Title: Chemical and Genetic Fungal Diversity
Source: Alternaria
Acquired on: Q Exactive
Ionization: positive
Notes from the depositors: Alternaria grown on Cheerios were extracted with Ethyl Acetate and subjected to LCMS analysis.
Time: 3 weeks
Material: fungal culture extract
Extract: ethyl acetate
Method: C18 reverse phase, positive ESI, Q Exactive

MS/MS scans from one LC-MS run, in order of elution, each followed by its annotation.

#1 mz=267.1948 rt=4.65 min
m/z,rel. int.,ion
71.0854,37,
93.0696,15,C7H9+
99.0802,48,C6H11O+
117.0695,28,C9H9+
119.0852,10,C9H11+
123.0801,14,C8H11O+
127.1114,12,C8H15O+
133.1008,31,C10H13+
135.0801,33,C9H11O+
189.1633,25,
203.1789,21,C15H23+ loss of CH2O2 + H2O
213.1632,11,C16H21+ loss of 3 H2O
231.1737,65,C16H23O+ loss of 2 H2O
249.1842,100,C16H25O2+ loss of H2O
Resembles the [M+H]+ spectrum of FA 18:2;O (m/z 297.2424); the precursor differs by -C2H6. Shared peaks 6, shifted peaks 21. Formula C16H26O3, [M+H]+. The formula is firmer than the structure.

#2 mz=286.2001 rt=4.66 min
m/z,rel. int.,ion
93.0697,30,C7H9+
95.0853,39,C7H11+
99.0802,30,C6H11O+
107.0852,36,C8H11+
113.0594,73,C6H9O2+
121.1009,26,
133.1008,63,C10H13+
149.1320,42,C11H17+
163.1476,34,C12H19+
179.1062,35,
191.1426,31,C13H19O+ loss of C2H9NO3
209.1530,29,C13H21O2+ loss of C2H7NO2
233.1530,51,C15H21O2+ loss of 2 H2O + NH3
251.1635,100,C15H23O3+ loss of H2O + NH3
Ion C15H28NO4+, likely [M+NH4]+ of C15H24O4; structure open. Confidence 0.99.

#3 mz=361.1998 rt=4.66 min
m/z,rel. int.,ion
95.0489,49,C6H7O+
95.0853,40,C7H11+
123.0437,97,C7H7O2+
141.0542,31,C7H9O3+
145.1008,35,C11H13+
147.1164,36,C11H15+
175.1476,28,C13H19+
203.1425,55,C14H19O+
279.1734,28,C20H23O+ loss of CH6O4
297.1837,46,C20H25O2+ loss of CH2O2 + H2O
315.1944,42,C20H27O3+ loss of CH2O2
325.1786,64,C21H25O3+ loss of 2 H2O
343.1891,100,C21H27O4+ loss of H2O
361.1982,44,C21H29O5+ precursor
Ion formula C21H29O5+; adduct and structure open. Confidence 1.00.

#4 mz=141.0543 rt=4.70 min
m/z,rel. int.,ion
55.0180,10,C3H3O+ loss of C4H6O2
67.0542,5,C5H7+ loss of C2H2O3
70.0650,2,
95.0489,18,C6H7O+ loss of CH2O2
95.0853,2,
96.0521,1,
97.0646,1,C6H9O+ loss of CO2
97.0756,1,
98.0962,1,
100.0390,1,
112.0992,1,
115.0388,1,
123.0437,9,C7H7O2+ loss of H2O
141.0542,100,C7H9O3+ precursor
Ion formula C7H9O3+; adduct and structure open. Confidence 1.00.

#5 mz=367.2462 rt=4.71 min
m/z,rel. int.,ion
67.0542,32,C5H7+
71.0854,53,C5H11+
81.0697,30,C6H9+
93.0696,37,C7H9+
99.0802,54,C6H11O+
107.0852,42,C8H11+
121.1009,34,
133.1008,59,C10H13+
141.0906,46,C8H13O2+
149.0957,46,C10H13O+
159.1163,34,C12H15+
222.0941,73,
275.1999,100,C18H27O2+ loss of C3H8O3
367.2466,92,C21H35O5+ precursor
Ion formula C21H35O5+; adduct and structure open. Confidence 1.00.

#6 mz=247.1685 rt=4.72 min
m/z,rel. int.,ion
95.0853,9,C7H11+
131.0852,11,C10H11+
145.1007,23,C11H13+
155.0850,12,
157.1007,10,C12H13+ loss of C4H10O2
159.1163,14,C12H15+ loss of C4H8O2
163.1476,10,C12H19+ loss of C4H4O2
169.1006,12,C13H13+ loss of C3H10O2
187.1113,100,C13H15O+ loss of C3H8O
187.1474,36,C14H19+ loss of C2H4O2
197.1320,32,C15H17+ loss of CH6O2
215.1424,38,C15H19O+ loss of CH4O
229.1580,23,C16H21O+ loss of H2O
247.1687,41,C16H23O2+ precursor
Ion formula C16H23O2+; adduct and structure open. Class: Prenol lipids. Confidence 1.00.

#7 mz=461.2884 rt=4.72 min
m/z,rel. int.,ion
67.0541,20,C5H7+
85.0645,100,C5H9O+
95.0488,19,C6H7O+
113.0593,83,C6H9O2+
171.1161,21,C13H15+
265.1579,75,
283.1684,62,C19H23O2+
295.2046,57,C21H27O+
313.2151,48,C21H29O2+
389.2461,22,C27H33O2+ loss of H8O4
407.2565,72,C27H35O3+ loss of 3 H2O
425.2672,86,C27H37O4+ loss of 2 H2O
443.2777,71,C27H39O5+ loss of H2O
461.2885,80,C27H41O6+ precursor
Ion formula C27H41O6+; adduct and structure open. Confidence 1.00.

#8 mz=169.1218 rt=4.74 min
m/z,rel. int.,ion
67.0542,9,C5H7+
79.0540,10,C6H7+ loss of C4H10O2
81.0697,16,C6H9+ loss of C4H8O2
91.0540,12,C7H7+ loss of C3H10O2
93.0697,10,C7H9+ loss of C3H8O2
105.0696,18,C8H9+ loss of C2H8O2
107.0853,31,C8H11+ loss of C2H6O2
109.1009,57,C8H13+ loss of C2H4O2
123.0437,14,
123.1164,12,C9H15+ loss of CH2O2
133.1008,100,C10H13+ loss of 2 H2O
134.1041,8,
151.1113,56,C10H15O+ loss of H2O
169.1219,9,C10H17O2+ precursor
Ion formula C10H17O2+; adduct and structure open. Class: Lactones. Confidence 1.00.

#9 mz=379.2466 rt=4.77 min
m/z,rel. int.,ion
95.0489,68,C6H7O+
109.1009,44,C8H13+
119.0853,34,C9H11+
121.1008,56,
123.0437,97,C7H7O2+
133.1008,23,C10H13+
145.1007,33,C11H13+
147.1164,28,C11H15+
155.0698,57,C8H11O3+
187.1477,42,C14H19+
189.1633,87,C14H21+
311.1996,32,C21H27O2+ loss of CH8O3
343.2255,100,C22H31O3+ loss of 2 H2O
361.2368,43,C22H33O4+ loss of H2O
Ion formula C22H35O5+; adduct and structure open. Confidence 1.00.

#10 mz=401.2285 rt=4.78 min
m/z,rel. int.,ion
81.0697,1,
93.0696,2,
95.0853,2,
107.0852,2,
109.1009,1,
121.1007,2,
133.1009,2,
149.1321,2,
177.0516,6,C8H10NaO3+
247.1660,74,C14H24NaO2+
248.1695,7,
365.2459,2,
383.2572,3,
401.2279,100,C22H34NaO5+ precursor
Ion C22H34NaO5+, likely [M+Na]+ of C22H34O5; structure open. Confidence 0.97.
Possible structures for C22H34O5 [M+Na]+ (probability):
- Tricycloalternarene 7b, COC1CCC2=C(CC3C(C(C)CCC(O)C(C)(C)O)=CCC3(C)O2)C1=O 0.09
- Tricycloalternarene 7a, COC1CCC(=O)C2=C1OC1(C)CC=C(C(C)CCC(O)C(C)(C)O)C1C2 0.07
- other 0.84

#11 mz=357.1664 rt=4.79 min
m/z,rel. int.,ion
81.0696,1,
95.0852,1,
97.1009,1,
107.0851,1,
125.0959,2,
177.0517,52,C8H10NaO3+
178.0548,2,
203.1036,44,C11H16NaO2+
204.1071,3,
211.1437,3,
218.0781,1,
244.1302,1,
252.1586,2,
357.1659,100,C19H26NaO5+ precursor
Ion C19H26NaO5+, likely [M+Na]+ of C19H26O5; structure open. Confidence 0.91.

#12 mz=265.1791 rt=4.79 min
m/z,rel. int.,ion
71.0854,27,C5H11+
99.0438,44,C5H7O2+
99.0802,42,C6H11O+
107.0489,20,C7H7O+
131.0851,29,C10H11+
133.0644,32,C9H9O+
135.0800,19,C9H11O+
139.0386,27,C7H7O3+
149.0956,23,C10H13O+
168.0776,23,C9H12O3+•
175.1112,100,C12H15O+ loss of C4H10O2
193.1217,19,C12H17O2+ loss of C4H8O
203.1061,26,C13H15O2+ loss of C3H10O
247.1684,42,C16H23O2+ loss of H2O
Ion formula C16H25O3+; adduct and structure open. Confidence 1.00.

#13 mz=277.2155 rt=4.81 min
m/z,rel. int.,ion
67.0542,27,C5H7+
81.0697,36,C6H9+
93.0696,39,C7H9+
95.0853,43,C7H11+
107.0852,30,C8H11+
109.1009,37,C8H13+
111.0438,21,C6H7O2+
121.1008,35,
133.1009,19,C10H13+
135.1165,34,C10H15+
147.1164,26,C11H15+
149.1321,25,C11H17+
231.0645,18,
277.2154,100,C18H29O2+ precursor
Ion formula C18H29O2+; adduct and structure open. Confidence 1.00.

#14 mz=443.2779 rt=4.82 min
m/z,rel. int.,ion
67.0542,11,C5H7+
85.0645,38,C5H9O+
95.0488,11,C6H7O+
113.0593,30,C6H9O2+
123.0800,8,C8H11O+
157.1007,10,C12H13+
159.1163,10,C12H15+
265.1580,28,C19H21O+
283.1684,27,C19H23O2+
295.2045,17,C21H27O+
367.2253,16,C24H31O3+ loss of C3H8O2
407.2561,28,C27H35O3+ loss of 2 H2O
425.2667,33,C27H37O4+ loss of H2O
443.2774,100,C27H39O5+ precursor
Ion formula C27H39O5+; adduct and structure open. Confidence 1.00.

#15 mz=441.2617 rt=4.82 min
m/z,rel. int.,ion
67.0542,25,C5H7+
85.0645,100,C5H9O+
113.0593,52,C6H9O2+
121.1008,16,
123.0801,14,C8H11O+
235.1473,11,C18H19+
253.1578,20,C18H21O+
281.1528,54,C19H21O2+
299.1631,51,C19H23O3+
311.1993,23,C21H27O2+
329.2115,12,
405.2405,18,C27H33O3+ loss of 2 H2O
423.2511,41,C27H35O4+ loss of H2O
441.2605,92,C27H37O5+ precursor
Ion formula C27H37O5+; adduct and structure open. Confidence 1.00.

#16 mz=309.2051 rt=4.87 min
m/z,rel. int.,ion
71.0854,83,
81.0697,60,C6H9+
93.0697,69,C7H9+
95.0853,55,C7H11+
99.0802,89,C6H11O+
107.0852,51,C8H11+
121.0645,69,C8H9O+
133.1008,66,C10H13+
141.0906,67,C8H13O2+
159.1163,80,C12H15+
161.0956,56,C11H13O+
177.1269,60,C12H17O+
275.1999,100,
293.2104,71,
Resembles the [M+H-2H2O]+ spectrum of FA 18:2;O3 (m/z 293.2111); the precursor differs by +O. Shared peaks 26, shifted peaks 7. That gives C18H29O4+. The link is tentative.

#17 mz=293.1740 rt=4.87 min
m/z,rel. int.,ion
81.0697,20,C6H9+
93.0696,20,C7H9+
95.0853,26,C7H11+
107.0852,32,C8H11+
119.0852,22,C9H11+
121.0644,100,C8H9O+
121.1008,20,
133.1008,19,C10H13+
161.0956,56,C11H13O+
229.1580,25,C16H21O+ loss of CH2O2 + H2O
257.0801,33,
275.1633,28,C17H23O3+ loss of H2O
275.1994,25,
293.1740,19,C17H25O4+ precursor
Ion formula C17H25O4+; adduct and structure open. Confidence 0.99.

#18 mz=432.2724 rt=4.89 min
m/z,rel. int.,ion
81.0697,11,C6H9+
95.0852,15,C7H11+
119.0852,12,C9H11+
156.1015,16,C8H14NO2+
159.1165,13,C12H15+
182.1171,100,C10H16NO2+
200.0913,28,C9H14NO4+
210.1484,18,C12H20NO2+
215.1426,34,C15H19O+
233.1530,27,C15H21O2+
378.2422,16,C25H32NO2+ loss of 3 H2O
386.2686,15,C24H36NO3+ loss of CH2O2
396.2529,38,C25H34NO3+ loss of 2 H2O
414.2640,40,C25H36NO4+ loss of H2O
Ion C25H38NO5+, likely [M+H]+ of C25H37NO5; structure open. Confidence 0.83.

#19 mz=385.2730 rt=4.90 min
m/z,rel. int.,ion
81.0697,27,C6H9+
93.0696,23,C7H9+
95.0853,38,C7H11+
107.0852,34,C8H11+
109.1009,26,C8H13+
119.0852,26,C9H11+
121.1008,25,
135.1164,32,C10H15+
147.1164,26,C11H15+
215.1788,22,C16H23+
231.1373,28,C15H19O2+
349.2514,30,C25H33O+ loss of 2 H2O
367.2619,75,C25H35O2+ loss of H2O
385.2726,100,C25H37O3+ precursor
Ion formula C25H37O3+; adduct and structure open. Confidence 1.00.

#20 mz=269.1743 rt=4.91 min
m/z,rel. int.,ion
81.0697,37,C6H9+
85.0646,37,C5H9O+
93.0697,48,C7H9+
95.0853,33,C7H11+
97.0646,40,C6H9O+
111.0801,38,C7H11O+
133.1008,74,C10H13+
147.1164,53,C11H15+
157.0856,100,C8H13O3+
173.1320,61,C13H17+ loss of C2H8O4
191.1425,46,C13H19O+ loss of C2H6O3
209.1530,41,C13H21O2+ loss of C2H4O2
233.1530,61,C15H21O2+ loss of 2 H2O
251.1631,40,C15H23O3+ loss of H2O
Ion formula C15H25O4+; adduct and structure open. Confidence 1.00.
